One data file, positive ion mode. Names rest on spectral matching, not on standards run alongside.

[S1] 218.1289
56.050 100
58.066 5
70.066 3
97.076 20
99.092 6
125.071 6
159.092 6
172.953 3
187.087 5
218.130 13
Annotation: [M+H]+ of Noramidopyrine (C12H15N3O); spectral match. CNc1c(C)n(C)n(-c2ccccc2)c1=O. Belongs to Organoheterocyclic compounds > Azoles. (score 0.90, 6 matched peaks). Observed at 275 s.
Annotated peaks: 56.050: C3H6N+; 58.066: C3H8N+; 70.066: C4H8N+; 97.076: C5H9N2+; 159.092: C10H11N2+ loss of C2H5NO; 218.130: precursor

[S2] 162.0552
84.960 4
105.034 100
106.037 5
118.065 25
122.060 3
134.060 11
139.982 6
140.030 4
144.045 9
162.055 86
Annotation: Ion formula C9H8NO2+; adduct and structure open. Observed at 269 s.
Annotated peaks: 105.034: C7H5O+ loss of C2H3NO; 118.065: C8H8N+ loss of CO2; 134.060: C8H8NO+ loss of CO; 144.045: C9H6NO+ loss of H2O; 162.055: precursor

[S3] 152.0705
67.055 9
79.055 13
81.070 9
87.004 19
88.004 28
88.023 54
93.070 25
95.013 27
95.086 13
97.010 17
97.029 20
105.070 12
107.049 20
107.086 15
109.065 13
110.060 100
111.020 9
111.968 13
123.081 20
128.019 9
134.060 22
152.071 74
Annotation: Ion C8H10NO2+, likely [M+H]+ of C8H9NO2; structure open. Observed at 271 s.
Structure candidates for C8H9NO2 [M+H]+, most likely first: Acetaminophen, CC(=O)Nc1ccc(O)cc1, p=27%; 3-Acetamidophenol, CC(=O)Nc1cccc(O)c1, p=9%; 2-Acetamidophenol, CC(=O)Nc1ccccc1O, p=3%; other, p=61%
Annotated peaks: 67.055: C5H7+ loss of C3H3NO2; 79.055: C6H7+ loss of C2H3NO2; 81.070: C6H9+ loss of C2HNO2; 93.070: C7H9+ loss of CHNO2; 95.013: C5H3O2+ loss of C3H7N; 97.029: C5H5O2+ loss of C3H5N; 107.049: C7H7O+ loss of CH3NO; 109.065: C7H9O+ loss of HNCO; 110.060: C6H8NO+ loss of C2H2O; 134.060: C8H8NO+ loss of H2O; 152.071: precursor

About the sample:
Acquired on: Q Exactive
Method: C18 positive ESI, Q Exactive
Run type: blank
Study: Amerindians UrbanizationGradient
